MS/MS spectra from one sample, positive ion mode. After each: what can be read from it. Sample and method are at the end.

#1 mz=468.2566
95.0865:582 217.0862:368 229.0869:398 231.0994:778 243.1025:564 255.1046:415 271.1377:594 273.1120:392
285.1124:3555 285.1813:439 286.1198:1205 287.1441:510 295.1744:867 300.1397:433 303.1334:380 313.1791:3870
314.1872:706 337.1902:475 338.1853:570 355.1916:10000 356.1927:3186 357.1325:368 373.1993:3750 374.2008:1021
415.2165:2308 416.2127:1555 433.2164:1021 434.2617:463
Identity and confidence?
The ion is C24H38NO8+. Confidence 0.94. RT 645 s.
Fragment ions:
373.1993: C22H29O5+
355.1916: C22H27O4+
295.1744: C13H27O7+
285.1813: C19H25O2+
271.1377: C10H23O8+
243.1025: C15H15O3+
231.0994: C14H15O3+
95.0865: C7H11+

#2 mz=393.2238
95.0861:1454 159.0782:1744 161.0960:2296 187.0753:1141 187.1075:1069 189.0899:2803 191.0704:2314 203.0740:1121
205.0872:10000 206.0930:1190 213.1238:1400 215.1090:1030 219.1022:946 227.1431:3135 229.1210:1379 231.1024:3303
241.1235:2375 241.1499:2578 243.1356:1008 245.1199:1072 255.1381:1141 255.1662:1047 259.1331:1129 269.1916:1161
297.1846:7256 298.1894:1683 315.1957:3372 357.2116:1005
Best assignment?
Likely formula C22H32O6 ([M+H]+, ion C22H33O6+). Confidence 0.95. RT 721 s.
Fragment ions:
315.1957: C20H27O3+
297.1846: C20H25O2+
269.1916: C19H25O+
259.1331: C16H19O3+
245.1199: C15H17O3+
243.1356: C16H19O2+
231.1024: C14H15O3+
229.1210: C15H17O2+
227.1431: C16H19O+
219.1022: C13H15O3+
205.0872: C12H13O3+
191.0704: C11H11O3+
189.0899: C12H13O2+
187.0753: C12H11O2+
161.0960: C11H13O+
95.0861: C7H11+

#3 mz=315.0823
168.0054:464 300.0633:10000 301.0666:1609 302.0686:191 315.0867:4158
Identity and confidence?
[M+H]+ of C17H14O6: Pectolinarigenin, COc1ccc(-c2cc(=O)c3c(O)c(OC)c(O)cc3o2)cc1, or an isomer much like it. Confidence 0.95. RT 725 s.
Structure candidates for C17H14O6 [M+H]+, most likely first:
Pectolinarigenin, COc1ccc(-c2cc(=O)c3c(O)c(OC)c(O)cc3o2)cc1, p=0.40
ladanein, COc1ccc(-c2cc(=O)c3c(O)c(O)c(OC)cc3o2)cc1, p=0.07
none of these, p=0.53

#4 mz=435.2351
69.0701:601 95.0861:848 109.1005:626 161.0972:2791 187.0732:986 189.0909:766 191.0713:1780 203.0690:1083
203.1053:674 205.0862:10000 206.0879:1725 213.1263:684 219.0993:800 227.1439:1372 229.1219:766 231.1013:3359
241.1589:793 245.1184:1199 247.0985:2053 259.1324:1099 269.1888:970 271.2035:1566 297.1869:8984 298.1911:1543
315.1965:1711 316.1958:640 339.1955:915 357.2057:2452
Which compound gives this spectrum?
Likely formula C24H34O7 ([M+H]+, ion C24H35O7+). Likely class: Prenol lipids. Confidence 0.93. RT 792 s.
Fragment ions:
357.2057: C22H29O4+
339.1955: C22H27O3+
315.1965: C20H27O3+
297.1869: C20H25O2+
271.2035: C19H27O+
269.1888: C19H25O+
259.1324: C16H19O3+
247.0985: C14H15O4+
245.1184: C15H17O3+
241.1589: C17H21O+
231.1013: C14H15O3+
229.1219: C15H17O2+
227.1439: C16H19O+
219.0993: C13H15O3+
213.1263: C15H17O+
205.0862: C12H13O3+
203.1053: C13H15O2+
203.0690: C12H11O3+
191.0713: C11H11O3+
189.0909: C12H13O2+
187.0732: C12H11O2+
161.0972: C11H13O+
109.1005: C8H13+
95.0861: C7H11+
69.0701: C5H9+

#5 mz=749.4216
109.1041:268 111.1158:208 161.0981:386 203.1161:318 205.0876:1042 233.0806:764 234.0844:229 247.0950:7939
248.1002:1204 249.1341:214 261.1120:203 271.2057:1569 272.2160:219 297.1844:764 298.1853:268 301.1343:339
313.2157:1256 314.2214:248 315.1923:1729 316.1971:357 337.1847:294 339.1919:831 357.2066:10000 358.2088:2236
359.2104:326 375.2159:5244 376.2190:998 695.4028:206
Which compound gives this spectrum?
The ion is C44H61O10+. Likely class: Prenol lipids. Confidence 0.94. RT 853 s.
Fragment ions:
375.2159: C22H31O5+
357.2066: C22H29O4+
339.1919: C22H27O3+
315.1923: C20H27O3+
313.2157: C21H29O2+
297.1844: C20H25O2+
271.2057: C19H27O+
247.0950: C14H15O4+
233.0806: C13H13O4+
205.0876: C12H13O3+

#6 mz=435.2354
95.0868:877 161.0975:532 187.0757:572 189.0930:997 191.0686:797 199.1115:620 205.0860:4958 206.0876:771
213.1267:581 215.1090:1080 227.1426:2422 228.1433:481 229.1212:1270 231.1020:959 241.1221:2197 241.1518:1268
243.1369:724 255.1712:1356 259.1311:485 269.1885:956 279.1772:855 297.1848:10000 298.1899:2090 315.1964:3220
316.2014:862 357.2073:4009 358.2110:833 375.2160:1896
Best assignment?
Likely formula C24H34O7 ([M+H]+, ion C24H35O7+). Likely class: Prenol lipids. Confidence 0.95. RT 868 s.
Fragment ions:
375.2160: C22H31O5+
357.2073: C22H29O4+
315.1964: C20H27O3+
297.1848: C20H25O2+
279.1772: C13H27O6+
269.1885: C19H25O+
259.1311: C16H19O3+
255.1712: C18H23O+
243.1369: C16H19O2+
241.1221: C16H17O2+
231.1020: C14H15O3+
229.1212: C15H17O2+
227.1426: C16H19O+
215.1090: C14H15O2+
213.1267: C15H17O+
205.0860: C12H13O3+
199.1115: C14H15O+
191.0686: C11H11O3+
189.0930: C12H13O2+
187.0757: C12H11O2+
161.0975: C11H13O+
95.0868: C7H11+

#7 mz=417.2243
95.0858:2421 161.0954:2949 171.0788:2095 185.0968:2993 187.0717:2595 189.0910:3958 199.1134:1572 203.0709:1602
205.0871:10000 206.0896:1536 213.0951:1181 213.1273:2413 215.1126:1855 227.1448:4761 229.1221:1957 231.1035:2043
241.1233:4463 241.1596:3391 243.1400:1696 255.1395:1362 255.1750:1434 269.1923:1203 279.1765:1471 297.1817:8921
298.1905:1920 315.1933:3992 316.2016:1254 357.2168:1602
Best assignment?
The ion is C24H33O6+. This ion alone may not settle the call. Confidence 0.92. RT 868 s.
Fragment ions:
315.1933: C20H27O3+
297.1817: C20H25O2+
279.1765: C20H23O+
269.1923: C19H25O+
255.1750: C18H23O+
255.1395: C17H19O2+
243.1400: C16H19O2+
241.1596: C17H21O+
241.1233: C16H17O2+
231.1035: C14H15O3+
229.1221: C15H17O2+
227.1448: C16H19O+
213.1273: C15H17O+
205.0871: C12H13O3+
203.0709: C12H11O3+
199.1134: C14H15O+
189.0910: C12H13O2+
185.0968: C13H13O+
171.0788: C12H11O+
161.0954: C11H13O+
95.0858: C7H11+

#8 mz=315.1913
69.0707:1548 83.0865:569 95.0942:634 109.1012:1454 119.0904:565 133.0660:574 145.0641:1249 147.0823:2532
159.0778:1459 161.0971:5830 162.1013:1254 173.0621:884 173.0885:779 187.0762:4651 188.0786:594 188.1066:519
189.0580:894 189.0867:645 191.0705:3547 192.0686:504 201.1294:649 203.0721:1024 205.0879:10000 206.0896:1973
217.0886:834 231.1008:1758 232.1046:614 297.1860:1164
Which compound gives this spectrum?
The ion is C20H27O3+. Likely class: Prenol lipids. Confidence 0.97. RT 925 s.
Fragment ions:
297.1860: C20H25O2+
231.1008: C14H15O3+
205.0879: C12H13O3+
203.0721: C12H11O3+
201.1294: C14H17O+
191.0705: C11H11O3+
187.0762: C12H11O2+
161.0971: C11H13O+
145.0641: C10H9O+
133.0660: C9H9O+
109.1012: C8H13+
83.0865: C6H11+
69.0707: C5H9+

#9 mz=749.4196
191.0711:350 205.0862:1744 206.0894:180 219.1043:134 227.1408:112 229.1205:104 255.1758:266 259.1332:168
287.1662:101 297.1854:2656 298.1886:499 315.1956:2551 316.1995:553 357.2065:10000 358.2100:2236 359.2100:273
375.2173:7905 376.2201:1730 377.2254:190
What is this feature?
The ion is C44H61O10+. Likely class: Prenol lipids. Confidence 0.94. RT 930 s.
Fragment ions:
375.2173: C22H31O5+
357.2065: C22H29O4+
315.1956: C20H27O3+
297.1854: C20H25O2+
205.0862: C12H13O3+

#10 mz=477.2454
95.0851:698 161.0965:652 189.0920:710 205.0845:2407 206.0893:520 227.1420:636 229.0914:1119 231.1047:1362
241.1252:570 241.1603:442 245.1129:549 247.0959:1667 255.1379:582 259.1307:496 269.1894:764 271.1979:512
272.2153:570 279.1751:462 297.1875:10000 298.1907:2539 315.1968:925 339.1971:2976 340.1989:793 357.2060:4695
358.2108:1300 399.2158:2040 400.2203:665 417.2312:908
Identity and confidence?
Likely formula C26H36O8 ([M+H]+, ion C26H37O8+). Likely class: Prenol lipids. Confidence 0.93. RT 938 s.
Fragment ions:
417.2312: C24H33O6+
399.2158: C24H31O5+
357.2060: C22H29O4+
315.1968: C20H27O3+
297.1875: C20H25O2+
279.1751: C20H23O+
269.1894: C19H25O+
259.1307: C16H19O3+
255.1379: C17H19O2+
247.0959: C14H15O4+
241.1603: C17H21O+
241.1252: C9H21O7+
229.0914: C7H17O8+
227.1420: C16H19O+
205.0845: C12H13O3+
189.0920: C12H13O2+
161.0965: C11H13O+
95.0851: C7H11+

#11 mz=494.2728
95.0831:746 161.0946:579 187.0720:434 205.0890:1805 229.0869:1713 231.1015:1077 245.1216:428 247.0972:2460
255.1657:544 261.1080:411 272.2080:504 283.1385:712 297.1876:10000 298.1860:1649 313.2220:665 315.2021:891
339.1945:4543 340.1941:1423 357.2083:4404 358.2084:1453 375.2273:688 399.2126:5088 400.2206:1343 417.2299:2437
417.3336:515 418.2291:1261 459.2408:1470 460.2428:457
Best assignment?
The ion is C26H40NO8+. This ion alone may not settle the call. Confidence 0.91. RT 938 s.
Fragment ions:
459.2408: C26H35O7+
417.2299: C24H33O6+
399.2126: C24H31O5+
340.1941: C14H30NO8+
298.1860: C12H28NO7+
283.1385: C11H23O8+
247.0972: C14H15O4+
231.1015: C14H15O3+
229.0869: C14H13O3+
161.0946: C11H13O+

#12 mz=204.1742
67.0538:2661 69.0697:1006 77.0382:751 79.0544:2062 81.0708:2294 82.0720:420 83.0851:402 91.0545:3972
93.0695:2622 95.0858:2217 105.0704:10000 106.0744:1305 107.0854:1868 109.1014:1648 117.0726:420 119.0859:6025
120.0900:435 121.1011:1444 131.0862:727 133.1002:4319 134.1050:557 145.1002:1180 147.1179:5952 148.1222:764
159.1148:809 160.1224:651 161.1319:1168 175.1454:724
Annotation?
The ion is C14H22N+. Confidence 0.97. RT 961 s.
Fragment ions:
161.1319: C12H17+
159.1148: C12H15+
147.1179: C11H15+
145.1002: C11H13+
133.1002: C10H13+
131.0862: C10H11+
121.1011: C9H13+
119.0859: C9H11+
109.1014: C8H13+
107.0854: C8H11+
105.0704: C8H9+
95.0858: C7H11+
93.0695: C7H9+
91.0545: C7H7+
83.0851: C6H11+
81.0708: C6H9+
79.0544: C6H7+
77.0382: C6H5+
69.0697: C5H9+
67.0538: C5H7+

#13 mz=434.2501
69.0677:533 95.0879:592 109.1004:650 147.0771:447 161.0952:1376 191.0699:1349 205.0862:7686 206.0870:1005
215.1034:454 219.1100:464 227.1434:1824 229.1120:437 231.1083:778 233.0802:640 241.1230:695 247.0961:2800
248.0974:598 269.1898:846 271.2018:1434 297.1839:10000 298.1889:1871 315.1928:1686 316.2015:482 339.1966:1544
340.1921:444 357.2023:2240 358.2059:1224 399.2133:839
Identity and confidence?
Likely formula C24H32O6 ([M+NH4]+, ion C24H36NO6+). Likely class: Prenol lipids. Confidence 0.97. RT 996 s.
Fragment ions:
399.2133: C24H31O5+
357.2023: C22H29O4+
340.1921: C21H26NO3+
339.1966: C22H27O3+
315.1928: C20H27O3+
297.1839: C20H25O2+
269.1898: C19H25O+
247.0961: C14H15O4+
241.1230: C16H17O2+
233.0802: C13H13O4+
227.1434: C16H19O+
205.0862: C12H13O3+
191.0699: C11H11O3+
161.0952: C11H13O+
109.1004: C8H13+

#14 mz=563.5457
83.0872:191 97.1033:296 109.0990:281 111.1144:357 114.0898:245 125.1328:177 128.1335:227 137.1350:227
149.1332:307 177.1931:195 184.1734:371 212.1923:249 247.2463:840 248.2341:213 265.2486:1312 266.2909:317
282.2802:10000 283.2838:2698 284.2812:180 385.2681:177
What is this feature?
The ion is C36H71N2O2+. Likely class: Fatty Acyls. Confidence 0.98. RT 1203 s.
Fragment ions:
282.2802: C18H36NO+

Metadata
Sample origin: Eremophila glabra
Mass spectrometer: micrOTOF-Q II
Preparation in this study: Leaf material extracted (weight normalised), 50% acetonitrile extract, LC-MS/MS on micrOTOF-Q II, used for feature-based molecular networking.
Sample metadata: phylogenetic clade: h14; setting: eremean; material: leaf extract
Project: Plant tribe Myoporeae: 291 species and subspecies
